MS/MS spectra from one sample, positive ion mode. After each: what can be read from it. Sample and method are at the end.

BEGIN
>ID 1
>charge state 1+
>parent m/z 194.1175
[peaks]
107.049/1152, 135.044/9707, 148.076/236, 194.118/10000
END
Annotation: Ion formula C11H16NO2+; adduct and structure open. Confidence 0.99. Retention time: 3.5 min.
Peak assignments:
107.049 C7H7O+
135.044 C8H7O2+
194.118 precursor

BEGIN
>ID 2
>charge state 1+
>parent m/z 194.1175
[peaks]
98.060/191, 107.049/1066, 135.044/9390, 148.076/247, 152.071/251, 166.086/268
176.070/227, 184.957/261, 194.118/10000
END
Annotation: Ion formula C11H16NO2+; adduct and structure open. Confidence 0.99. Retention time: 3.8 min.
Peak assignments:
107.049 C7H7O+
135.044 C8H7O2+
194.118 precursor

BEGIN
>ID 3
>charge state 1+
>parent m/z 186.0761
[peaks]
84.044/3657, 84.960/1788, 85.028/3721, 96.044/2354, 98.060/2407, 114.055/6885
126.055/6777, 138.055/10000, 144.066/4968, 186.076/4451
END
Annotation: Ion formula C8H12NO4+; adduct and structure open. Confidence 1.00. Retention time: 3.8 min.
Peak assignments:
84.044 C4H6NO+
85.028 C4H5O2+
96.044 C5H6NO+
98.060 C5H8NO+
114.055 C5H8NO2+
126.055 C6H8NO2+
138.055 C7H8NO2+
144.066 C6H10NO3+
186.076 precursor

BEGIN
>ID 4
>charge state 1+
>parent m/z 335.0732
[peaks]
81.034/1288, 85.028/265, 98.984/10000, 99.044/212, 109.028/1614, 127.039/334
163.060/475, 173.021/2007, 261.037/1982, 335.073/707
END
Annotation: Likely formula C9H19O11P ([M+H]+, ion C9H20O11P+). Confidence 1.00. Retention time: 3.9 min.
Peak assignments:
81.034 C5H5O+
98.984 H4O4P+
109.028 C6H5O2+
163.060 C6H11O5+
173.021 C3H10O6P+
261.037 C6H14O9P+
335.073 precursor
Ranked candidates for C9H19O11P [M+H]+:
Glycerylphosphoinositol, O=P(O)(OCC(O)CO)OC1C(O)C(O)C(O)C(O)C1O (39%)
O=P(O)(OCC(O)CO)OC1OC(CO)C(O)C(O)C1O (4%)
O=P(O)(OC(CO)CO)OC1C(O)C(O)C(O)C(O)C1O (in silico) (3%)
something else (54%)

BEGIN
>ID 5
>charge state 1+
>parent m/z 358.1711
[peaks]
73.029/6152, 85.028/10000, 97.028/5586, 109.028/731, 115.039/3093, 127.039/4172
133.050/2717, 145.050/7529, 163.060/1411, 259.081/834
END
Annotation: Likely formula C13H24O10 ([M+NH4]+, ion C13H28NO10+). Confidence 1.00. Retention time: 3.7 min.
Peak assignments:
73.029 C3H5O2+
85.028 C4H5O2+
97.028 C5H5O2+
109.028 C6H5O2+
115.039 C5H7O3+
127.039 C6H7O3+
133.050 C5H9O4+
145.050 C6H9O4+
163.060 C6H11O5+
259.081 C11H15O7+
Ranked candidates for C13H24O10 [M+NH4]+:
Gaultherioside, CCOC1OC(COC2OCC(O)C(O)C2O)C(O)C(O)C1O (56%)
CCOC1OCC(O)C(O)C1OC1OC(CO)C(O)C(O)C1O (4%)
something else (40%)

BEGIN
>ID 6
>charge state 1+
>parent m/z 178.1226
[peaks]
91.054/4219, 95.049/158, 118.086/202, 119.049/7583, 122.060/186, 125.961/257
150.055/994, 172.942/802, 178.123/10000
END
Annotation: Ion formula C11H16NO+; adduct and structure open. Confidence 1.00. Retention time: 3.7 min.
Peak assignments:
91.054 C7H7+
119.049 C8H7O+
178.123 precursor
Ranked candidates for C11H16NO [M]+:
[(E)-2-(4-hydroxyphenyl)ethenyl]-trimethylazanium, C[N+](C)(C)C=Cc1ccc(O)cc1 (12%)
trimethyl(phenacyl)azanium, C[N+](C)(C)CC(=O)c1ccccc1 (10%)
trimethyl-(4-methylbenzoyl)azanium, Cc1ccc(C(=O)[N+](C)(C)C)cc1 (6%)
(2-formylphenyl)methyl-trimethylazanium, C[N+](C)(C)Cc1ccccc1C=O (5%)
something else (67%)

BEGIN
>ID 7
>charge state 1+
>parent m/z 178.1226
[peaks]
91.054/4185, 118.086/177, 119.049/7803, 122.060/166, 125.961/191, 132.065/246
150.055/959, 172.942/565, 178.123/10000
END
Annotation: Ion formula C11H16NO+; adduct and structure open. Confidence 1.00. Retention time: 3.6 min.
Peak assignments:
91.054 C7H7+
119.049 C8H7O+
178.123 precursor
Ranked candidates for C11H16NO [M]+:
[(E)-2-(4-hydroxyphenyl)ethenyl]-trimethylazanium, C[N+](C)(C)C=Cc1ccc(O)cc1 (12%)
trimethyl(phenacyl)azanium, C[N+](C)(C)CC(=O)c1ccccc1 (10%)
trimethyl-(4-methylbenzoyl)azanium, Cc1ccc(C(=O)[N+](C)(C)C)cc1 (6%)
(2-formylphenyl)methyl-trimethylazanium, C[N+](C)(C)Cc1ccccc1C=O (5%)
something else (67%)

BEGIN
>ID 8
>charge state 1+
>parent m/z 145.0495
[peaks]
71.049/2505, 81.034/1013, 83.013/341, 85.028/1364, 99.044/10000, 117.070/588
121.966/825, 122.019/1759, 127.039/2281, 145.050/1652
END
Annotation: Ion formula C6H9O4+; adduct and structure open. Confidence 1.00. Retention time: 3.8 min.
Peak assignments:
71.049 C4H7O+
81.034 C5H5O+
85.028 C4H5O2+
99.044 C5H7O2+
127.039 C6H7O3+
145.050 precursor

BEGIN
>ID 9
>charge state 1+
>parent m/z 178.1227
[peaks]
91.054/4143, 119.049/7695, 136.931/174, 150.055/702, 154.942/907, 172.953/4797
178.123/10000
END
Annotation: Ion formula C11H16NO+; adduct and structure open. Confidence 1.00. Retention time: 4.4 min.
Peak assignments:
91.054 C7H7+
119.049 C8H7O+
178.123 precursor
Ranked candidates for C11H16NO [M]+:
(2-formylphenyl)methyl-trimethylazanium, C[N+](C)(C)Cc1ccccc1C=O (25%)
[(E)-2-(4-hydroxyphenyl)ethenyl]-trimethylazanium, C[N+](C)(C)C=Cc1ccc(O)cc1 (6%)
trimethyl(phenacyl)azanium, C[N+](C)(C)CC(=O)c1ccccc1 (5%)
trimethyl-(4-methylbenzoyl)azanium, Cc1ccc(C(=O)[N+](C)(C)C)cc1 (4%)
something else (60%)

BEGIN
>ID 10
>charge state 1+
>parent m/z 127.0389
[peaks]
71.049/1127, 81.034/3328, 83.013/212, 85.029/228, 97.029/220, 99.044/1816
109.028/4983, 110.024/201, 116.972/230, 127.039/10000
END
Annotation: Level 3: related to the [M+H]+ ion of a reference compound, Cc1cc(O)c(C)o1, with +O -H2 (+13.9793 Da). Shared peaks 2, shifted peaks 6. That gives C6H6O3 ([M+H]+). Reads as CH2 oxidized to a carbonyl. The link is tentative. Co-elutes with scan 8, which gives this ion as a fragment: possibly formed in the source. Retention time: 3.8 min.
Peak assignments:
71.049 C4H7O+
81.034 C5H5O+
83.013 C4H3O2+
85.029 C4H5O2+
99.044 C5H7O2+
109.028 C6H5O2+
127.039 precursor

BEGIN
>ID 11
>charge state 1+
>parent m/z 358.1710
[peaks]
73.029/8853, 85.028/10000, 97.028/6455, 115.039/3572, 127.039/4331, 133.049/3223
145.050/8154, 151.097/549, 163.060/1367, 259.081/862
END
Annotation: Likely formula C13H24O10 ([M+NH4]+, ion C13H28NO10+). Confidence 1.00. Retention time: 3.5 min.
Peak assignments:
73.029 C3H5O2+
85.028 C4H5O2+
97.028 C5H5O2+
115.039 C5H7O3+
127.039 C6H7O3+
133.049 C5H9O4+
145.050 C6H9O4+
151.097 C6H15O4+
163.060 C6H11O5+
259.081 C11H15O7+
Ranked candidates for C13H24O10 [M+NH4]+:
Gaultherioside, CCOC1OC(COC2OCC(O)C(O)C2O)C(O)C(O)C1O (56%)
CCOC1OCC(O)C(O)C1OC1OC(CO)C(O)C(O)C1O (4%)
something else (40%)

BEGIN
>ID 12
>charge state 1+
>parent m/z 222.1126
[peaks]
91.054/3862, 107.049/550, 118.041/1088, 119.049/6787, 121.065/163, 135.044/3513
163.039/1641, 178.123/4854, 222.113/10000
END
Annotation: Ion formula C12H16NO3+; adduct and structure open. Confidence 1.00. Retention time: 3.8 min.
Peak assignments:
91.054 C7H7+
107.049 C7H7O+
118.041 C8H6O+•
119.049 C8H7O+
135.044 C8H7O2+
163.039 C9H7O3+
178.123 C11H16NO+
222.113 precursor

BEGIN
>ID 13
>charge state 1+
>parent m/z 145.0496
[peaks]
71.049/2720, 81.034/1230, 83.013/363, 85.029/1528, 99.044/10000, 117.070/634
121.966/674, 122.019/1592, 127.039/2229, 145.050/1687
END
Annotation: Ion formula C6H9O4+; adduct and structure open. Confidence 1.00. Retention time: 4.4 min.
Peak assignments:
71.049 C4H7O+
81.034 C5H5O+
85.029 C4H5O2+
99.044 C5H7O2+
127.039 C6H7O3+
145.050 precursor

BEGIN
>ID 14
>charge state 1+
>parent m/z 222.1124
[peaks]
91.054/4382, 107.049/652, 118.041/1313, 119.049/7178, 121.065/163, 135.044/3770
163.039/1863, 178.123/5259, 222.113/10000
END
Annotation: Ion formula C12H16NO3+; adduct and structure open. Confidence 1.00. Retention time: 3.9 min.
Peak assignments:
91.054 C7H7+
107.049 C7H7O+
118.041 C8H6O+•
119.049 C8H7O+
135.044 C8H7O2+
163.039 C9H7O3+
178.123 C11H16NO+
222.113 precursor

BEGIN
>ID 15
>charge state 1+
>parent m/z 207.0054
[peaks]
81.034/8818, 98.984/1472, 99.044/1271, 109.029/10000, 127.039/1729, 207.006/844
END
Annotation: Ion formula C6H8O6P+; adduct and structure open. Confidence 1.00. Retention time: 4.4 min.
Peak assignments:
81.034 C5H5O+
98.984 H4O4P+
99.044 C5H7O2+
109.029 C6H5O2+
127.039 C6H7O3+
207.006 precursor

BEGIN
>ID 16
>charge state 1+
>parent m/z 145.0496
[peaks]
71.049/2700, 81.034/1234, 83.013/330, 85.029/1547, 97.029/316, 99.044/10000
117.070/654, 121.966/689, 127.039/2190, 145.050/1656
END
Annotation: Ion formula C6H9O4+; adduct and structure open. Confidence 1.00. Retention time: 4.1 min.
Peak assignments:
71.049 C4H7O+
81.034 C5H5O+
85.029 C4H5O2+
99.044 C5H7O2+
127.039 C6H7O3+
145.050 precursor

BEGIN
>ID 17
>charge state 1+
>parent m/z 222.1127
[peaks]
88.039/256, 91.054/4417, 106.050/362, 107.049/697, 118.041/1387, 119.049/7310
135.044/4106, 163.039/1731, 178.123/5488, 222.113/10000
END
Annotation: Ion formula C12H16NO3+; adduct and structure open. Confidence 1.00. Retention time: 4.2 min.
Peak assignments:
91.054 C7H7+
106.050 C3H8NO3+
107.049 C7H7O+
118.041 C8H6O+•
119.049 C8H7O+
135.044 C8H7O2+
163.039 C9H7O3+
178.123 C11H16NO+
222.113 precursor

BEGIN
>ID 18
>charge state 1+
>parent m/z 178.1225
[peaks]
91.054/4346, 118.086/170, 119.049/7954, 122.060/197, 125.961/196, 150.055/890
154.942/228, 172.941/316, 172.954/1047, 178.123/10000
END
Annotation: Ion formula C11H16NO+; adduct and structure open. Confidence 1.00. Retention time: 3.9 min.
Peak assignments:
91.054 C7H7+
119.049 C8H7O+
178.123 precursor
Ranked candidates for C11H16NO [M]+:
[(E)-2-(4-hydroxyphenyl)ethenyl]-trimethylazanium, C[N+](C)(C)C=Cc1ccc(O)cc1 (12%)
trimethyl(phenacyl)azanium, C[N+](C)(C)CC(=O)c1ccccc1 (10%)
trimethyl-(4-methylbenzoyl)azanium, Cc1ccc(C(=O)[N+](C)(C)C)cc1 (6%)
(2-formylphenyl)methyl-trimethylazanium, C[N+](C)(C)Cc1ccccc1C=O (5%)
something else (67%)

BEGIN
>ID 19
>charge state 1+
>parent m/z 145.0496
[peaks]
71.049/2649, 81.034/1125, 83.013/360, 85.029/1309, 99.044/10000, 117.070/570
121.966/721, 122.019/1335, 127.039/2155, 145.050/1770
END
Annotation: Ion formula C6H9O4+; adduct and structure open. Confidence 1.00. Retention time: 4.2 min.
Peak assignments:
71.049 C4H7O+
81.034 C5H5O+
85.029 C4H5O2+
99.044 C5H7O2+
127.039 C6H7O3+
145.050 precursor

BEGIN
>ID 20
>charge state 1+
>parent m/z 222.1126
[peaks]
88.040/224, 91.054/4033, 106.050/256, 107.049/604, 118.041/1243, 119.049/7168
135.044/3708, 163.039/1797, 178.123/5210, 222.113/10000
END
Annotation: Ion formula C12H16NO3+; adduct and structure open. Confidence 1.00. Retention time: 4.1 min.
Peak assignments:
91.054 C7H7+
107.049 C7H7O+
118.041 C8H6O+•
119.049 C8H7O+
135.044 C8H7O2+
163.039 C9H7O3+
178.123 C11H16NO+
222.113 precursor

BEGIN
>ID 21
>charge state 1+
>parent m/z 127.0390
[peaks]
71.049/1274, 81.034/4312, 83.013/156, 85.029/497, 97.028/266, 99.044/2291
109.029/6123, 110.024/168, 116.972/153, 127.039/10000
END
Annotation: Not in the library, but it fragments like a known compound (Cc1cc(O)c(C)o1) offset by +13.9793 = +O -H2. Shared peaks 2, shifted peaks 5. Ion C6H7O3+, neutral C6H6O3. Suggests CH2 oxidized to a carbonyl. The link is tentative. Possibly an in-source product of scan 15. Retention time: 4.4 min.
Peak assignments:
71.049 C4H7O+
81.034 C5H5O+
83.013 C4H3O2+
85.029 C4H5O2+
99.044 C5H7O2+
109.029 C6H5O2+
127.039 precursor

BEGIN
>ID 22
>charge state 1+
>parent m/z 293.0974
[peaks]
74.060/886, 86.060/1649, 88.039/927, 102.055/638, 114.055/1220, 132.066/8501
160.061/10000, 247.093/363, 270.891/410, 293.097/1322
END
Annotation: Level 2: EDTA | C10H16N2O8 | [M+H]+ | O=C(O)CN(CCN(CC(=O)O)CC(=O)O)CC(=O)O. Retention time: 4.1 min.
Peak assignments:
74.060 C3H8NO+
86.060 C4H8NO+
88.039 C3H6NO2+
102.055 C4H8NO2+
114.055 C5H8NO2+
132.066 C5H10NO3+
160.061 C6H10NO4+
247.093 C9H15N2O6+
293.097 precursor

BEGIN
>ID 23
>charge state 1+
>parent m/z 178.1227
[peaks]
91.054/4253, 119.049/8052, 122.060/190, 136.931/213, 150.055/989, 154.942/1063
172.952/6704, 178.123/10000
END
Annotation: Ion formula C11H16NO+; adduct and structure open. Confidence 1.00. Retention time: 4.0 min.
Peak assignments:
91.054 C7H7+
119.049 C8H7O+
178.123 precursor
Ranked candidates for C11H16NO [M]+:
(2-formylphenyl)methyl-trimethylazanium, C[N+](C)(C)Cc1ccccc1C=O (25%)
[(E)-2-(4-hydroxyphenyl)ethenyl]-trimethylazanium, C[N+](C)(C)C=Cc1ccc(O)cc1 (6%)
trimethyl(phenacyl)azanium, C[N+](C)(C)CC(=O)c1ccccc1 (5%)
trimethyl-(4-methylbenzoyl)azanium, Cc1ccc(C(=O)[N+](C)(C)C)cc1 (4%)
something else (60%)

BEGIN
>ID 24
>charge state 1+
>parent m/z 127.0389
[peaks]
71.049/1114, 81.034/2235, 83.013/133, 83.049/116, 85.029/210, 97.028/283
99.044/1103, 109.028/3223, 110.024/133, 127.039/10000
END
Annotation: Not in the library, but it fragments like a known compound (Cc1cc(O)c(C)o1) offset by +13.9793 = +O -H2. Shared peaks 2, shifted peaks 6. Likely C6H6O3, observed as [M+H]+. Suggests CH2 oxidized to a carbonyl. The scaffold is a hypothesis. Retention time: 4.1 min.
Peak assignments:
71.049 C4H7O+
81.034 C5H5O+
83.013 C4H3O2+
85.029 C4H5O2+
99.044 C5H7O2+
109.028 C6H5O2+
127.039 precursor

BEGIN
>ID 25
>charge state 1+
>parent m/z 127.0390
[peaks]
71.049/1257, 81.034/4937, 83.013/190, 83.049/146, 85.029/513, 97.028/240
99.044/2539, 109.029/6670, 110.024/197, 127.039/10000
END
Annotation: Ion formula C6H7O3+; adduct and structure open. Confidence 1.00. Retention time: 4.2 min.
Peak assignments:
71.049 C4H7O+
81.034 C5H5O+
85.029 C4H5O2+
99.044 C5H7O2+
109.029 C6H5O2+
127.039 precursor

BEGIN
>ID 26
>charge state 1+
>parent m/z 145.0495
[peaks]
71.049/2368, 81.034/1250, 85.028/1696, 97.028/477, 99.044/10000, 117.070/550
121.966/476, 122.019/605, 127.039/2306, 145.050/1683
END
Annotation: Ion formula C6H9O4+; adduct and structure open. Confidence 1.00. Retention time: 3.9 min.
Peak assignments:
71.049 C4H7O+
81.034 C5H5O+
85.028 C4H5O2+
97.028 C5H5O2+
99.044 C5H7O2+
127.039 C6H7O3+
145.050 precursor

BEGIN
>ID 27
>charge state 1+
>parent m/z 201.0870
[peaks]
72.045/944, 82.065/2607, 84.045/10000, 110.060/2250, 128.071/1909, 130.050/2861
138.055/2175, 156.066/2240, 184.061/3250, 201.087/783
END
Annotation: Ion formula C8H13N2O4+; adduct and structure open. Confidence 0.99. Retention time: 4.4 min.
Peak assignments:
72.045 C3H6NO+
82.065 C5H8N+
84.045 C4H6NO+
110.060 C6H8NO+
128.071 C6H10NO2+
130.050 C5H8NO3+
138.055 C7H8NO2+
156.066 C7H10NO3+
184.061 C8H10NO4+
201.087 precursor

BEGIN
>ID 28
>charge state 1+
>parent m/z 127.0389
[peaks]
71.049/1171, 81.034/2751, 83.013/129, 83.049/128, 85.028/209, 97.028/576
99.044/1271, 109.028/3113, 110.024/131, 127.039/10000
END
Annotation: Ion formula C6H7O3+; adduct and structure open. Confidence 1.00. Retention time: 3.9 min.
Peak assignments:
71.049 C4H7O+
81.034 C5H5O+
83.013 C4H3O2+
83.049 C5H7O+
85.028 C4H5O2+
97.028 C5H5O2+
99.044 C5H7O2+
109.028 C6H5O2+
127.039 precursor

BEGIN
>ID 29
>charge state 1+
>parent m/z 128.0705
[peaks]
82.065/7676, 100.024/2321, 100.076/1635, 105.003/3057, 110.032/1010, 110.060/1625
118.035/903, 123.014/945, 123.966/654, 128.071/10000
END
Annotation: Ion formula C6H10NO2+; adduct and structure open. Confidence 0.97. Retention time: 3.6 min.
Peak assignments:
82.065 C5H8N+
100.076 C5H10NO+
110.060 C6H8NO+
128.071 precursor

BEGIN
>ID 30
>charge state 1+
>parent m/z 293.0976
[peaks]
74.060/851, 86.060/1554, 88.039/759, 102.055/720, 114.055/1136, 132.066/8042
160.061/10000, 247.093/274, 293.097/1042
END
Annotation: Neutral formula C10H16N2O8 ([M+H]+); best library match EDTA, SMILES C(C(=O)O)N(CCN(CC(=O)O)CC(=O)O)CC(=O)O. No standard was run, so an isomer is possible. Retention time: 4.2 min.
Peak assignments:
74.060 C3H8NO+
86.060 C4H8NO+
88.039 C3H6NO2+
102.055 C4H8NO2+
114.055 C5H8NO2+
132.066 C5H10NO3+
160.061 C6H10NO4+
247.093 C9H15N2O6+
293.097 precursor

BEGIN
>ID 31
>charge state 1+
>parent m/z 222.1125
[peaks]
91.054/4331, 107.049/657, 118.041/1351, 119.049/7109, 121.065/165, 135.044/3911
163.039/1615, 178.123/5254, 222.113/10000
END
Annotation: Ion formula C12H16NO3+; adduct and structure open. Confidence 1.00. Retention time: 3.6 min.
Peak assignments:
91.054 C7H7+
107.049 C7H7O+
118.041 C8H6O+•
119.049 C8H7O+
135.044 C8H7O2+
163.039 C9H7O3+
178.123 C11H16NO+
222.113 precursor

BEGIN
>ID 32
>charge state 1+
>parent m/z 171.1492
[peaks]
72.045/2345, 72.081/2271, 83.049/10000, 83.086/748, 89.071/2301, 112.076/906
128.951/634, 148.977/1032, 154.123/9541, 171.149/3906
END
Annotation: Likely formula C9H18N2O ([M+H]+, ion C9H19N2O+). Confidence 0.99. Retention time: 3.5 min.
Peak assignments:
72.045 C3H6NO+
72.081 C4H10N+
83.049 C5H7O+
83.086 C6H11+
89.071 C3H9N2O+
112.076 C6H10NO+
154.123 C9H16NO+
171.149 precursor
Ranked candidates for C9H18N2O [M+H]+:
N-(4-aminobutyl)-3-methylbut-2-enamide, CC(C)=CC(=O)NCCCCN (36%)
N-(4-aminobutyl)-2-methylbut-2-enamide, CC=C(C)C(=O)NCCCCN (12%)
something else (52%)

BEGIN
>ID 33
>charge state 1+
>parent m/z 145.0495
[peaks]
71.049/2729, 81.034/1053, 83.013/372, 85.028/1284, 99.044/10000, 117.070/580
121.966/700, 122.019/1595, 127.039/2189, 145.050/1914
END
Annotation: Ion formula C6H9O4+; adduct and structure open. Confidence 1.00. Retention time: 3.6 min.
Peak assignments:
71.049 C4H7O+
81.034 C5H5O+
85.028 C4H5O2+
99.044 C5H7O2+
127.039 C6H7O3+
145.050 precursor

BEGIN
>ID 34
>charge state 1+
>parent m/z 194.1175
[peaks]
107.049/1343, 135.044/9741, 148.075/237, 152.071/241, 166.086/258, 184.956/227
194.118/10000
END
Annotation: Ion formula C11H16NO2+; adduct and structure open. Confidence 1.00. Retention time: 3.6 min.
Peak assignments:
107.049 C7H7O+
135.044 C8H7O2+
194.118 precursor

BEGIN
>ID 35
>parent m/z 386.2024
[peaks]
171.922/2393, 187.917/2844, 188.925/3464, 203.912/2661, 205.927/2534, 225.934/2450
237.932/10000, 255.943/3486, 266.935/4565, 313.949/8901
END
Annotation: No confident match or formula. Retention time: 4.3 min.

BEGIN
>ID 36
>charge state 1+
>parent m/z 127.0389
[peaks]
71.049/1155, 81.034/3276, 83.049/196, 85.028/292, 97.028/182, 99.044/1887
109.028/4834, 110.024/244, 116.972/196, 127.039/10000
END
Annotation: Level 3: related to the [M+H]+ ion of a known compound, Cc1cc(O)c(C)o1, with +O -H2 (+13.9793 Da). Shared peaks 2, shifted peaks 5. Ion C6H7O3+, neutral C6H6O3. Reads as CH2 oxidized to a carbonyl. The scaffold is a hypothesis. Retention time: 3.5 min.
Peak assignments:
71.049 C4H7O+
81.034 C5H5O+
85.028 C4H5O2+
99.044 C5H7O2+
109.028 C6H5O2+
127.039 precursor

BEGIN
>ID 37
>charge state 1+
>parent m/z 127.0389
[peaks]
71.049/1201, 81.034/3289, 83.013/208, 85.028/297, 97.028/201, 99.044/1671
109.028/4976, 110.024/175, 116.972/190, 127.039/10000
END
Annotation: Level 3: related to the [M+H]+ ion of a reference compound, Cc1cc(O)c(C)o1, with +O -H2 (+13.9793 Da). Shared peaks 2, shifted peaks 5. That gives C6H6O3 ([M+H]+). Reads as CH2 oxidized to a carbonyl. Treat the relationship as a lead only. May be an in-source fragment of scan 33. Retention time: 3.6 min.
Peak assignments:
71.049 C4H7O+
81.034 C5H5O+
83.013 C4H3O2+
85.028 C4H5O2+
99.044 C5H7O2+
109.028 C6H5O2+
127.039 precursor

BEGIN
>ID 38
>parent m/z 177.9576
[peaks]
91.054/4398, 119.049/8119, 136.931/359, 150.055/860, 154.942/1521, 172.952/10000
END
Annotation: Not annotated. Retention time: 4.1 min.

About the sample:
Source: Solanum lycopersicum
Acquired on: Q Exactive
Study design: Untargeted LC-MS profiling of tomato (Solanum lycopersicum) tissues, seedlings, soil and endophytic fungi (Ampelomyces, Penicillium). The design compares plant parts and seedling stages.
Preparation in this study: Extraction with methanol-water (1:1), amitriptyline internal standard, Scherzo column, Q Exactive, positive electrospray ionization.
Sample metadata: extract: methanol-water (1:1); method: Scherzo column, positive ESI, Q Exactive; material: Seedling; time: 1 days post planting
Dataset: Tomato Endophyte Positive Mode
Accession: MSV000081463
